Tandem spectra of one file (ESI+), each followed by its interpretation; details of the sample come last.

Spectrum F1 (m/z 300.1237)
184.1128 7
212.1081 14
213.1101 2
268.0970 100 C16H14NO3+ loss of CH4O
269.1006 17
270.1027 2
286.1077 5 C16H16NO4+ loss of CH2
What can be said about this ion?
Ion C17H18NO4+, likely [M+H]+ of C17H17NO4; structure open. Class: Coumarins and derivatives. Confidence 1.00. tR 341 s.
Possible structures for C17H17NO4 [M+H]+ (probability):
COC(=O)c1cc2cc3c4c(c2oc1=O)CCCN4CCC3 (in silico), p=0.20
not listed, p=0.80

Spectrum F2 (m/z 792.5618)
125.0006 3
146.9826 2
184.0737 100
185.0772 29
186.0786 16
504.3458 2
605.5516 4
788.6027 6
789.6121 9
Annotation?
Tentative composition C45H79NO8P+. tR 515 s.

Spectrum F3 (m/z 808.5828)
86.0975 7
146.9823 100
164.9927 5 C2H7NaO5P+
184.0729 6
265.2529 6 C18H33O+
467.2543 7 C23H41NaO6P+
504.3454 3
526.3236 2
603.5356 38
604.5404 15
605.5432 4
625.5172 65
626.5206 28
627.5250 6
749.5095 65 C41H75NaO8P+ loss of C3H9N
750.5125 30
751.5170 7
808.5823 98 precursor
What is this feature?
Composition C44H84NNaO8P+; not identified further. Class: Glycerophospholipids. Confidence 0.95. tR 535 s.

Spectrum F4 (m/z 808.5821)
86.0978 6
146.9823 98
147.9854 2
164.9919 5 C2H7NaO5P+
184.0733 6
265.2538 5
467.2536 6 C23H41NaO6P+
504.3439 4
603.5347 34 C39H71O4+
604.5399 13
605.5428 4
625.5174 62
626.5209 25
627.5250 6
749.5096 62 C41H75NaO8P+ loss of C3H9N
750.5134 28
751.5138 7
808.5833 100 precursor
What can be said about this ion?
Composition C44H84NNaO8P+; not identified further. Class: Glycerophospholipids. Confidence 0.95. tR 556 s.

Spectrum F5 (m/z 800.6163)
86.0968 2
98.0976 3
146.9820 10
184.0739 100
185.0783 5
196.0741 77 C13H10NO+
197.0762 4
504.3434 6 C26H51NO6P+
603.5328 5 C39H71O4+ loss of C6H16NO4P
604.5349 3
625.5171 8
626.5215 4 C37H73NO4P+ loss of C8H14O4
749.5056 6
750.5121 3
786.5977 9 C44H85NO8P+ loss of CH2
787.6047 6
798.6006 10
800.6138 6 precursor
What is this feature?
Ion C45H87NO8P+, likely [M+H]+ of C45H86NO8P; structure open. Class: Glycerophospholipids. Confidence 0.94. tR 566 s.

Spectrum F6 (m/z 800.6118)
98.0974 4
146.9823 8
184.0740 100
185.0780 5
196.0742 77 C13H10NO+
197.0767 5
504.3465 4 C26H51NO6P+
603.5355 4
625.5159 7 C34H74O7P+ loss of C11H13NO
626.5206 3
749.5138 9
750.5186 3
786.6003 9 C44H85NO8P+ loss of CH2
787.6024 5
798.5980 9
800.6136 7 precursor
What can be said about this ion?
Ion C45H87NO8P+, likely [M+H]+ of C45H86NO8P; structure open. Confidence 0.95. tR 608 s.

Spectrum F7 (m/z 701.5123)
95.0893 4
97.1002 6 C7H13+
109.0994 5
123.1169 5 C9H15+
135.1160 11 C10H15+
265.2538 18
339.2912 14
340.2982 4
341.3041 6 C21H41O3+
577.5225 13
600.5107 8
601.5184 6 C39H69O4+ loss of H5O4P
602.5162 6
603.5330 100 C39H71O4+ loss of H3PO4
604.5361 47
605.5424 12
606.5511 7
698.4826 6
What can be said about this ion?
Ion C39H74O8P+, likely [M+H]+ of C39H73O8P; structure open. Class: Glycerophospholipids. Confidence 0.97. tR 619 s.

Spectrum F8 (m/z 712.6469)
123.1142 11
165.1626 9 C12H21+
183.1748 12 C12H23O+
211.2042 16 C14H27O+
439.3785 42 C27H51O4+
440.3819 14
467.4103 79 C29H55O4+
468.4053 9 C28H54NO4+
489.3957 11
495.4428 100
496.4377 13 C30H58NO4+
517.4235 32
551.4987 8 C35H67O4+ loss of C8H19NO2
Best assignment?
Lipid: TG 40:0 (C43H82O6, [M+NH4]+). tR 694 s.

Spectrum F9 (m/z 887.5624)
283.0195 100
284.0233 6
605.5505 16 C39H73O4+
606.5530 8
627.5333 3
887.5624 26 precursor
Annotation?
Ion C45H85NaO13P+, likely [M+Na]+ of C45H85O13P; structure open. Class: Glycerophospholipids. Confidence 0.98. tR 790 s.

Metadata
Instrument: maXis
Preparation in this study: Ethanol extraction of food; C18 reversed-phase UHPLC, Bruker maXis Impact QTOF, positive polarity LC-MS/MS.
Extract: ethanol
Method: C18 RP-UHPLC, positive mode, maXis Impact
Run type: standard
Material: standard mix
Title: GFOP - Food - Plate23 candy complex
Repository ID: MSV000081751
